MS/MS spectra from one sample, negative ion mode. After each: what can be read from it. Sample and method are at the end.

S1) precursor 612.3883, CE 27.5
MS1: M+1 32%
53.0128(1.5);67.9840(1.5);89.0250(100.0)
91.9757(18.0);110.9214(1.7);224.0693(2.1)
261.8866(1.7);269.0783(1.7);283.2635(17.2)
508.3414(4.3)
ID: Ion formula C29H59NO10P-; adduct and structure open. Another ion of the same compound would help confirm this. Confidence 0.92. It comes off at 240 s.
Annotated peaks: 89.0250 C3H5O3-; 283.2635 C18H35O2-; 508.3414 C25H51NO7P-

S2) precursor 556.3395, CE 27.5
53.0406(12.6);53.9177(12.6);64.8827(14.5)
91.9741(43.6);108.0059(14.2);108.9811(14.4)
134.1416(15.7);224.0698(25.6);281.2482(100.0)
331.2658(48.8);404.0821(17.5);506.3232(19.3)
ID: Ion formula C29H51NO7P-; adduct and structure open. Class: Glycerophospholipids. Confidence 0.96. It comes off at 201 s.
Annotated peaks: 53.0406 C4H5-; 224.0698 C7H15NO5P-; 281.2482 C18H33O2-; 331.2658 C22H35O2-; 506.3232 C25H49NO7P-

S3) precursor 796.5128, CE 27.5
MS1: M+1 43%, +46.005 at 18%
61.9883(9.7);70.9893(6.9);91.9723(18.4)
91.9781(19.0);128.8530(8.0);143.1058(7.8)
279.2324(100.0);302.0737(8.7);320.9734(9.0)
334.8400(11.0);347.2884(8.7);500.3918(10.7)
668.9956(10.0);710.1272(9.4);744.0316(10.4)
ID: Ion formula C41H76NNaO10P-; adduct and structure open. Another ion of the same compound would help confirm this. Confidence 0.95. It comes off at 472 s.

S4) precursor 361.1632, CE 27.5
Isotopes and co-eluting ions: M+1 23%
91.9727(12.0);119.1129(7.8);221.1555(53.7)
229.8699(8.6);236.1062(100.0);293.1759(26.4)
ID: C18H26NaO6-; most likely C17H26O4 as [M-H+HCOONa]-. No structure assigned. Another ion of the same compound would help confirm this. Confidence 0.90. It comes off at 353 s.
Annotated peaks: 221.1555 C14H21O2-

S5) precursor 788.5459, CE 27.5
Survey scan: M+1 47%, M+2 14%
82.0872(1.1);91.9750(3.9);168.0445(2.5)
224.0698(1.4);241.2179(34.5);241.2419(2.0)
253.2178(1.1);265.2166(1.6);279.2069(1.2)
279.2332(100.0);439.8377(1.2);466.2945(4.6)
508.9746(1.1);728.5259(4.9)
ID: phosphatidylcholine; PC 15:0_18:2; C41H78NO8P; [M+HCOO]-. It comes off at 500 s.
Annotated peaks: 241.2179 C15H29O2-; 279.2332 C18H31O2-; 466.2945 C22H45NO7P-; 728.5259 C40H75NO8P-

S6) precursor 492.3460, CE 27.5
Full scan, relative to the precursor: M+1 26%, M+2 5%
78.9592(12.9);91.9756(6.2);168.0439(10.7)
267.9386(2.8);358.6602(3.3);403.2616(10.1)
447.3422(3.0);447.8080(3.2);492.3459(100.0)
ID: C25H51NO6P-; most likely C25H52NO6P as [M-H]-. No structure assigned. Confidence 0.96. It comes off at 225 s.
Annotated peaks: 78.9592 O3P-; 168.0439 C4H11NO4P-; 403.2616 C21H40O5P-; 492.3459 C25H51NO6P- (precursor)
Chance of each structure for C25H52NO6P [M-H]-: 0.44 CCCCCCCCC=CCCCCCCCCOCC(O)COP(=O)(O)OCCN(C)C; 0.56 something else

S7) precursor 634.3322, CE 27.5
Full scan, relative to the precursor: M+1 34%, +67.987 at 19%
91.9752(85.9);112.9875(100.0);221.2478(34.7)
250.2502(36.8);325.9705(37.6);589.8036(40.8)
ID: Ion formula C28H54NNaO11P-; adduct and structure open. Another ion of the same compound would help confirm this. Confidence 0.97. It comes off at 199 s.
Annotated peaks: 112.9875 C4HO4-

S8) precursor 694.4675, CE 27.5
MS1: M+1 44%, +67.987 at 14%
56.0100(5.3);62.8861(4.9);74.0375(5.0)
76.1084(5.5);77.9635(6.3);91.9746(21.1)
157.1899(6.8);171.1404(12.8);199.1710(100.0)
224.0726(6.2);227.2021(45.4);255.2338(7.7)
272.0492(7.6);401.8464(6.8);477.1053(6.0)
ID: C35H69NO10P-; most likely C34H68NO8P as [M+HCOO]-. No structure assigned. Class: Glycerophospholipids. Confidence 0.93. It comes off at 355 s.
Annotated peaks: 171.1404 C10H19O2-; 199.1710 C12H23O2-; 224.0726 C14H10NO2-; 227.2021 C14H27O2-; 255.2338 C16H31O2-

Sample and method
Instrument: Thermo Q Exactive Orbitrap
Run type: pooled QC
This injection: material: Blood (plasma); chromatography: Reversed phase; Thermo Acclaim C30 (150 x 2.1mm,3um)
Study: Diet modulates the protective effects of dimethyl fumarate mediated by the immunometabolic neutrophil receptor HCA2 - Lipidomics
